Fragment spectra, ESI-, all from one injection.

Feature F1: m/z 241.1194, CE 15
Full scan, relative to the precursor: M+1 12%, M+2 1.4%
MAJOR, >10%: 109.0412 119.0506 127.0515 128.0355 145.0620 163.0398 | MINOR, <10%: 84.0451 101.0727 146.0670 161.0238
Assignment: Likely formula C11H18N2O4 ([M-H]-, ion C11H17N2O4-). RT = 2.3 min.
Peak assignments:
  163.0398 C9H7O3- loss of C2H10N2O
  145.0620 C5H9N2O3- loss of C6H8O
  128.0355 C5H6NO3-
  127.0515 C5H7N2O2-
  119.0506 C8H7O-
  109.0412 C5H5N2O-
  101.0727 C4H9N2O-
  84.0451 C4H6NO-
Possible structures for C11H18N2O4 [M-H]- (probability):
  12% CCC=CCC(=O)NC(CCC(N)=O)C(=O)O (in silico)
  88% none of these

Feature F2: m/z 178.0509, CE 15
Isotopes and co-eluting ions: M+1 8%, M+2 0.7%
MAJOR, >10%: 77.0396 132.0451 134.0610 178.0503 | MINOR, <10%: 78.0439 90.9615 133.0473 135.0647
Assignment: The ion is C9H8NO3-. RT = 2.4 min.
Peak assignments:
  178.0503 C9H8NO3- precursor
  134.0610 C8H8NO- loss of CO2
  132.0451 C8H6NO- loss of CH2O2
  77.0396 C6H5-

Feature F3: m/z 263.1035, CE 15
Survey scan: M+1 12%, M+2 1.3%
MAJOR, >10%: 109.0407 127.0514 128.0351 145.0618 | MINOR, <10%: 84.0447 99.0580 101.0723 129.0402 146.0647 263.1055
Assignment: [M-H]- of Phenylacetylglutamine (C13H16N2O4); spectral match. NC(=O)CCC(NC(=O)Cc1ccccc1)C(=O)O Regioisomers cannot be ruled out by MS2. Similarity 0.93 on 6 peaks. RT = 2.4 min.
Peak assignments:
  263.1055 C13H15N2O4- precursor
  145.0618 C5H9N2O3- (piece *NC(CCC(N)=O)C(=O)O)
  128.0351 C5H6NO3- (piece *C(CCC(N)=O)C(=O)O)
  127.0514 C5H7N2O2-
  109.0407 C5H5N2O-
  101.0723 C4H9N2O-
  84.0447 C4H6NO-

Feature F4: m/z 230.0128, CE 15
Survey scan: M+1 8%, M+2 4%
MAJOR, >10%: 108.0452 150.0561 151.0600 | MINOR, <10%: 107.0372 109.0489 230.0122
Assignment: The ion is C8H8NO5S-. RT = 2.5 min.
Peak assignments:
  230.0122 C8H8NO5S- precursor
  150.0561 C8H8NO2- loss of SO3
  108.0452 C6H6NO-

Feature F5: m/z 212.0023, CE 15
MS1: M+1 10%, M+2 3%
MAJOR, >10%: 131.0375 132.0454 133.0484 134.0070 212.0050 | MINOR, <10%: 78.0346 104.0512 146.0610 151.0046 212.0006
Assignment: The ion is C8H6NO4S-. RT = 2.6 min.
Peak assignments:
  212.0050 C8H6NO4S- precursor
  212.0006 C8H6NO4S- precursor
  134.0070 C7H4NS- loss of CH2O4
  132.0454 C8H6NO- loss of SO3
  104.0512 C7H6N-

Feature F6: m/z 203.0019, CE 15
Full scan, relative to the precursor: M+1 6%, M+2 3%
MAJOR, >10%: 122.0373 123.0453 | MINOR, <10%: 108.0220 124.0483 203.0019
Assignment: Likely formula C7H8O5S ([M-H]-, ion C7H7O5S-). RT = 2.7 min.
Peak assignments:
  203.0019 C7H7O5S- precursor
  123.0453 C7H7O2- loss of SO3
Possible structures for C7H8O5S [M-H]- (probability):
  26% 2-Methoxyphenol sulfate, COc1ccccc1OS(=O)(=O)O
  7% 3-Methoxyphenol sulfate, COc1cccc(OS(=O)(=O)O)c1
  67% none of these

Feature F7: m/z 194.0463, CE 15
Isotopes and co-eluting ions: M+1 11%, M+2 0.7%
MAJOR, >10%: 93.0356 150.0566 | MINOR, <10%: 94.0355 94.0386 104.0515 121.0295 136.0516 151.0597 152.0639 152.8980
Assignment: The ion is C9H8NO4-. RT = 3.0 min.
Peak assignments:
  150.0566 C8H8NO2- loss of CO2
  121.0295 C7H5O2- loss of C2H3NO2
  104.0515 C7H6N- loss of C2H2O4
  93.0356 C6H5O-

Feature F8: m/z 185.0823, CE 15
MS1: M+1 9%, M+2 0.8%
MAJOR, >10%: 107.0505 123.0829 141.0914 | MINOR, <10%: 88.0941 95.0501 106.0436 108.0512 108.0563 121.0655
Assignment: Likely formula C9H14O4 ([M-H]-, ion C9H13O4-). RT = 3.1 min.
Peak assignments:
  141.0914 C8H13O2- loss of CO2
  123.0829 C8H11O- loss of CH2O3
  121.0655 C8H9O- loss of CH2O2 + H2O
  107.0505 C7H7O- loss of C2H6O3
  95.0501 C6H7O- loss of C3H6O3
Possible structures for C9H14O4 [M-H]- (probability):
  6% 1,1-Cyclopentanediacetic acid, O=C(O)CC1(CC(=O)O)CCCC1
  4% 2-[3-(carboxymethyl)cyclopentyl]acetic acid, O=C(O)CC1CCC(CC(=O)O)C1
  90% none of these

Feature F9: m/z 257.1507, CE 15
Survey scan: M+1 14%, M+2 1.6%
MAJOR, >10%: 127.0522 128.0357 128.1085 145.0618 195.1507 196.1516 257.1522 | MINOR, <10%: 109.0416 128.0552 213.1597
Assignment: The ion is C12H21N2O4-. RT = 3.7 min.
Peak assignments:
  257.1522 C12H21N2O4- precursor
  213.1597 C11H21N2O2- loss of CO2
  195.1507 C11H19N2O- loss of CH2O3
  145.0618 C5H9N2O3-
  128.1085 C7H14NO-
  128.0357 C5H6NO3-
  127.0522 C5H7N2O2-
  109.0416 C5H5N2O-

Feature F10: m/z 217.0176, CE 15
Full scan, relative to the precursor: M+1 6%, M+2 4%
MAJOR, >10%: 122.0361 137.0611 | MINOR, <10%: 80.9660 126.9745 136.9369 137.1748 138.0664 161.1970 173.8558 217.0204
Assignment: Likely formula C8H10O5S ([M-H]-, ion C8H9O5S-). RT = 4.0 min.
Peak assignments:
  137.0611 C8H9O2- loss of SO3
Possible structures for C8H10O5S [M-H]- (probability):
  15% (5-ethyl-2-hydroxyphenyl)oxidanesulfonic acid, CCc1ccc(O)c(OS(=O)(=O)O)c1
  8% 2-methoxy-4-methylphenol sulfate, COc1cc(C)ccc1OS(=O)(=O)O
  77% none of these

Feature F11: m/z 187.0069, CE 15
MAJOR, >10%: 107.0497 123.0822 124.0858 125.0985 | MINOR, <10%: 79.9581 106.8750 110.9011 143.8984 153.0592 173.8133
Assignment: Likely formula C7H8O4S ([M-H]-, ion C7H7O4S-). RT = 4.2 min.
Peak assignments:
  107.0497 C7H7O- loss of SO3
Possible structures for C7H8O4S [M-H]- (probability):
  7% p-Cresol sulfate, Cc1ccc(OS(=O)(=O)O)cc1
  7% o-cresol sulfate, Cc1ccccc1OS(=O)(=O)O
  4% (2,5-dihydroxyphenyl)methanesulfinic acid, O=S(O)Cc1cc(O)ccc1O
  82% none of these

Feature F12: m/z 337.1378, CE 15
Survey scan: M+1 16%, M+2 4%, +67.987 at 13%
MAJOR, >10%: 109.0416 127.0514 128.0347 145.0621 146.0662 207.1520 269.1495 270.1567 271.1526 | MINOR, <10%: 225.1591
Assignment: Likely formula C13H22N2O4 ([M-H+HCOONa]-, ion C14H22N2NaO6-). This ion alone may not settle the call. RT = 4.4 min.
Peak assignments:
  207.1520 C12H19N2O-
  145.0621 C5H9N2O3-
  128.0347 C5H6NO3-
  127.0514 C5H7N2O2-
  109.0416 C5H5N2O-

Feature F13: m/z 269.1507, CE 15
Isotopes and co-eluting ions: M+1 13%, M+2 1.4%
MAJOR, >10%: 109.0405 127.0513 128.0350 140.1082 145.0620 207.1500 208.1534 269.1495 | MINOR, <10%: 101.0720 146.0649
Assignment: The ion is C13H21N2O4-. RT = 4.5 min.
Peak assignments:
  269.1495 C13H21N2O4- precursor
  207.1500 C12H19N2O- loss of CH2O3
  145.0620 C5H9N2O3-
  140.1082 C8H14NO-
  128.0350 C5H6NO3-
  127.0513 C5H7N2O2-
  109.0405 C5H5N2O-
  101.0720 C4H9N2O-

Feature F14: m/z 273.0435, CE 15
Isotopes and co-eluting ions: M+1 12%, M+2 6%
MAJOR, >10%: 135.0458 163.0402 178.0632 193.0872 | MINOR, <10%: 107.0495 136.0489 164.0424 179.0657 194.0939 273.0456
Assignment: Likely formula C11H14O6S ([M-H]-, ion C11H13O6S-). RT = 4.7 min.
Peak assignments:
  273.0456 C11H13O6S- precursor
  193.0872 C11H13O3- loss of SO3
  163.0402 C9H7O3-
  135.0458 C8H7O2-
Possible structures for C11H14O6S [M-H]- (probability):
  30% (2,6-dimethoxy-4-prop-2-enylphenyl) hydrogen sulfate, C=CCc1cc(OC)c(OS(=O)(=O)O)c(OC)c1
  70% none of these

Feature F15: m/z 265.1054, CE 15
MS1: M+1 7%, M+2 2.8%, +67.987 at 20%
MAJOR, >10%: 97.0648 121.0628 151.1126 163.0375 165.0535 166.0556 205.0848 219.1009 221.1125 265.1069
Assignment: The ion is C12H18NaO5-. This ion alone may not settle the call. RT = 5.1 min.
Peak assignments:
  265.1069 C12H18NaO5- precursor
  219.1009 C11H16NaO3- loss of CH2O2
  205.0848 C10H14NaO3- loss of C2H4O2
  165.0535 C7H10NaO3-
  163.0375 C7H8NaO3-
  151.1126 C10H15O-
  121.0628 C6H10NaO-

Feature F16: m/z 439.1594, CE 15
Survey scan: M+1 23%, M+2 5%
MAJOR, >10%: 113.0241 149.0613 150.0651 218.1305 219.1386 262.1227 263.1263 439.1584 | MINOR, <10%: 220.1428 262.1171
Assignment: Likely formula C21H28O10 ([M-H]-, ion C21H27O10-). RT = 5.6 min.
Peak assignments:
  439.1584 C21H27O10- precursor
  219.1386 C14H19O2-
  149.0613 C9H9O2-
  113.0241 C5H5O3-
Possible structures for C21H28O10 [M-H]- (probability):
  44% gamma-CEHC glucuronide, Cc1c(OC2OC(C(=O)O)C(O)C(O)C2O)cc2c(c1C)OC(C)(CCC(=O)O)CC2
  56% none of these

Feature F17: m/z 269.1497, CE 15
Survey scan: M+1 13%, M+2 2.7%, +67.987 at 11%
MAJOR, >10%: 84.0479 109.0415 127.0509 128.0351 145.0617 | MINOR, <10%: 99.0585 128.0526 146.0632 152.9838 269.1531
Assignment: Likely formula C13H22N2O4 ([M-H]-, ion C13H21N2O4-). RT = 5.9 min.
Peak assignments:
  269.1531 C13H21N2O4- precursor
  145.0617 C5H9N2O3-
  128.0351 C5H6NO3-
  127.0509 C5H7N2O2-
  109.0415 C5H5N2O-

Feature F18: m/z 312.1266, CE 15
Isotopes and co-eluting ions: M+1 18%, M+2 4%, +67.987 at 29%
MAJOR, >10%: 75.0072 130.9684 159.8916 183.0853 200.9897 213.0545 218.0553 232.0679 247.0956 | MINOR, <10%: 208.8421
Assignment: No annotation. RT = 6.1 min

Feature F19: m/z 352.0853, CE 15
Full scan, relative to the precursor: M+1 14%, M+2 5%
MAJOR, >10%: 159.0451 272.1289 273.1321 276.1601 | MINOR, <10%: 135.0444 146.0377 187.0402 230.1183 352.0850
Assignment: Likely formula C16H19NO6S ([M-H]-, ion C16H18NO6S-). RT = 6.4 min.
Peak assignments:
  352.0850 C16H18NO6S- precursor
  272.1289 C16H18NO3- loss of SO3
  159.0451 C10H7O2-

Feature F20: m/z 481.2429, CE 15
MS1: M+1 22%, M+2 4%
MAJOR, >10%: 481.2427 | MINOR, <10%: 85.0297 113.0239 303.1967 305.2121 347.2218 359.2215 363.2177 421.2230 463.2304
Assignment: The ion is C25H37O9-. RT = 6.4 min.
Peak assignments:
  481.2427 C25H37O9- precursor
  463.2304 C25H35O8- loss of H2O
  421.2230 C23H33O7- loss of C2H4O2
  363.2177 C21H31O5-
  359.2215 C22H31O4-
  347.2218 C21H31O4-
  305.2121 C19H29O3-
  303.1967 C19H27O3-
  113.0239 C5H5O3-
  85.0297 C4H5O2-

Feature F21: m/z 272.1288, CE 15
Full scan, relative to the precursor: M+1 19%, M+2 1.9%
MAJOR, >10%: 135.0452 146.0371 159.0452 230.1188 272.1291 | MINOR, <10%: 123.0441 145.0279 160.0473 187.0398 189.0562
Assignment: Likely formula C16H19NO3 ([M-H]-, ion C16H18NO3-). RT = 6.6 min.
Peak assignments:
  272.1291 C16H18NO3- precursor
  230.1188 C14H16NO2- loss of C2H2O
  189.0562 C11H9O3- loss of C5H9N
  187.0398 C11H7O3- loss of C5H11N
  159.0452 C10H7O2-
  135.0452 C8H7O2-
  123.0441 C7H7O2-
Possible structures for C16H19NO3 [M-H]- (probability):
  27% O=C(C=CC=Cc1ccc(O)c(O)c1)N1CCCCC1
  73% none of these

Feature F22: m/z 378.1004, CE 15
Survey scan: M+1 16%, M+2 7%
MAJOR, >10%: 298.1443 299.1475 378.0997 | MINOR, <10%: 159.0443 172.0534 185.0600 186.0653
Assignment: Likely formula C18H21NO6S ([M-H]-, ion C18H20NO6S-). RT = 7.2 min.
Peak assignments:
  378.0997 C18H20NO6S- precursor
  298.1443 C18H20NO3- loss of SO3
  185.0600 C12H9O2-

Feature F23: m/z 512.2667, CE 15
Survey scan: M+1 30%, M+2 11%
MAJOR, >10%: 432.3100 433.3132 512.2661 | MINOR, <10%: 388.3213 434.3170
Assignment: Best structure, with high confidence: Sulfoglycolithocholic acid, CC(CCC(=O)NCC(=O)O)C1CCC2C3CCC4CC(OS(=O)(=O)O)CCC4(C)C3CCC12C (C26H43NO7S, [M-H]-). RT = 7.6 min.
Peak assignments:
  512.2661 C26H42NO7S- precursor
  432.3100 C26H42NO4- loss of SO3
  388.3213 C25H42NO2-
Possible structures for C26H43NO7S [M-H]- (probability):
  91% Sulfoglycolithocholic acid, CC(CCC(=O)NCC(=O)O)C1CCC2C3CCC4CC(OS(=O)(=O)O)CCC4(C)C3CCC12C
  9% none of these

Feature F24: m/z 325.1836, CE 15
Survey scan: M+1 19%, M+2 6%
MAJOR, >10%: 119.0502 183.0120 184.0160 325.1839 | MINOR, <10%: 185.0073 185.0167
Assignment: Likely formula C18H30O3S ([M-H]-, ion C18H29O3S-). Likely class: Benzene and substituted derivatives. RT = 7.8 min.
Peak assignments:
  325.1839 C18H29O3S- precursor
  183.0120 C8H7O3S-
  119.0502 C8H7O-
Possible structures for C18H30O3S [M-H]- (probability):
  24% 4-dodecan-6-ylbenzenesulfonic acid, CCCCCCC(CCCCC)c1ccc(S(=O)(=O)O)cc1
  13% 4-dodecan-3-ylbenzenesulfonic acid, CCCCCCCCCC(CC)c1ccc(S(=O)(=O)O)cc1
  11% 4-dodecan-5-ylbenzenesulfonic acid, CCCCCCCC(CCCC)c1ccc(S(=O)(=O)O)cc1
  5% Dodecylbenzenesulfonic acid, CCCCCCCCCCCCc1ccc(S(=O)(=O)O)cc1
  4% 4-dodecan-4-ylbenzenesulfonic acid, CCCCCCCCC(CCC)c1ccc(S(=O)(=O)O)cc1
  43% none of these

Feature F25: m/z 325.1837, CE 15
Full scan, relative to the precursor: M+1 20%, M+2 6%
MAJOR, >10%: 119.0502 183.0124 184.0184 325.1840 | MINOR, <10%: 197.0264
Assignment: Likely formula C18H30O3S ([M-H]-, ion C18H29O3S-). RT = 8.4 min.
Peak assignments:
  325.1840 C18H29O3S- precursor
  197.0264 C9H9O3S-
  183.0124 C8H7O3S-
  119.0502 C8H7O-
Possible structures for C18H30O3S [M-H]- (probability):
  24% 4-dodecan-6-ylbenzenesulfonic acid, CCCCCCC(CCCCC)c1ccc(S(=O)(=O)O)cc1
  13% 4-dodecan-3-ylbenzenesulfonic acid, CCCCCCCCCC(CC)c1ccc(S(=O)(=O)O)cc1
  11% 4-dodecan-5-ylbenzenesulfonic acid, CCCCCCCC(CCCC)c1ccc(S(=O)(=O)O)cc1
  5% Dodecylbenzenesulfonic acid, CCCCCCCCCCCCc1ccc(S(=O)(=O)O)cc1
  4% 4-dodecan-4-ylbenzenesulfonic acid, CCCCCCCCC(CCC)c1ccc(S(=O)(=O)O)cc1
  43% none of these

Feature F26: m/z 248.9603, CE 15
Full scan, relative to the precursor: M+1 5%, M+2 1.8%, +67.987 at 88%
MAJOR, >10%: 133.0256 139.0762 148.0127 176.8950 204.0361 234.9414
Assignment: Unknown. RT = 10.4 min

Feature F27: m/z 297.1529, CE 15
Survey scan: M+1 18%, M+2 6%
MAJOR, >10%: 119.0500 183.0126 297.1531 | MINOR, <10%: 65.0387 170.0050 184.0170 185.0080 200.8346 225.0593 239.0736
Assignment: Likely formula C16H26O3S ([M-H]-, ion C16H25O3S-). Likely class: Benzene and substituted derivatives. RT = 10.6 min.
Peak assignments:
  297.1531 C16H25O3S- precursor
  183.0126 C8H7O3S-
  119.0500 C8H7O-
Possible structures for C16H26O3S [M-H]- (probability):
  18% 4-decan-3-ylbenzenesulfonic acid, CCCCCCCC(CC)c1ccc(S(=O)(=O)O)cc1
  7% 4-decan-2-ylbenzenesulfonic acid, CCCCCCCCC(C)c1ccc(S(=O)(=O)O)cc1
  5% 4-decylbenzenesulfonic acid, CCCCCCCCCCc1ccc(S(=O)(=O)O)cc1
  4% 4-decan-5-ylbenzenesulfonic acid, CCCCCC(CCCC)c1ccc(S(=O)(=O)O)cc1
  4% C10-LAS, CCCCCCC(CCC)c1ccc(S(=O)(=O)O)cc1
  62% none of these

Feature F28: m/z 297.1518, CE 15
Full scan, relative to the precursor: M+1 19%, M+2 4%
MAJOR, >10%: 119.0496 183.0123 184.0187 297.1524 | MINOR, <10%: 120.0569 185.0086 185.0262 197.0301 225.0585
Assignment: Likely formula C16H26O3S ([M-H]-, ion C16H25O3S-). RT = 11.3 min.
Peak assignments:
  297.1524 C16H25O3S- precursor
  183.0123 C8H7O3S-
  119.0496 C8H7O-
Possible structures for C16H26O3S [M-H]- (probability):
  18% 4-decan-3-ylbenzenesulfonic acid, CCCCCCCC(CC)c1ccc(S(=O)(=O)O)cc1
  7% 4-decan-2-ylbenzenesulfonic acid, CCCCCCCCC(C)c1ccc(S(=O)(=O)O)cc1
  5% 4-decylbenzenesulfonic acid, CCCCCCCCCCc1ccc(S(=O)(=O)O)cc1
  4% 4-decan-5-ylbenzenesulfonic acid, CCCCCC(CCCC)c1ccc(S(=O)(=O)O)cc1
  4% C10-LAS, CCCCCCC(CCC)c1ccc(S(=O)(=O)O)cc1
  62% none of these

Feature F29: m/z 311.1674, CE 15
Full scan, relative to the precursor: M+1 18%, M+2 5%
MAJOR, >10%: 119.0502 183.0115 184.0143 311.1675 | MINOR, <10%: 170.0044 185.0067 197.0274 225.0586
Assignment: Likely formula C17H28O3S ([M-H]-, ion C17H27O3S-). Likely class: Benzene and substituted derivatives. RT = 12.8 min.
Peak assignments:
  311.1675 C17H27O3S- precursor
  183.0115 C8H7O3S-
  119.0502 C8H7O-
Possible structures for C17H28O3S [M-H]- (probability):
  13% 4-undecan-3-ylbenzenesulfonic acid, CCCCCCCCC(CC)c1ccc(S(=O)(=O)O)cc1
  11% 4-undecan-6-ylbenzenesulfonic acid, CCCCCC(CCCCC)c1ccc(S(=O)(=O)O)cc1
  7% C11-LAS, CCCCCCC(CCCC)c1ccc(S(=O)(=O)O)cc1
  7% 4-undecan-2-ylbenzenesulfonic acid, CCCCCCCCCC(C)c1ccc(S(=O)(=O)O)cc1
  62% none of these

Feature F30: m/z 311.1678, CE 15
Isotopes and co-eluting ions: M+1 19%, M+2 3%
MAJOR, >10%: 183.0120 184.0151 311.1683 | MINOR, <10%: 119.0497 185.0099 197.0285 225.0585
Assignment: Likely formula C17H28O3S ([M-H]-, ion C17H27O3S-). Likely class: Benzene and substituted derivatives. RT = 13.3 min.
Peak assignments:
  311.1683 C17H27O3S- precursor
  183.0120 C8H7O3S-
  119.0497 C8H7O-
Possible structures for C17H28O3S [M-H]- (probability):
  13% 4-undecan-3-ylbenzenesulfonic acid, CCCCCCCCC(CC)c1ccc(S(=O)(=O)O)cc1
  11% 4-undecan-6-ylbenzenesulfonic acid, CCCCCC(CCCCC)c1ccc(S(=O)(=O)O)cc1
  7% C11-LAS, CCCCCCC(CCCC)c1ccc(S(=O)(=O)O)cc1
  7% 4-undecan-2-ylbenzenesulfonic acid, CCCCCCCCCC(C)c1ccc(S(=O)(=O)O)cc1
  62% none of these

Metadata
Mass spectrometer: Waters SYNAPT G2-S
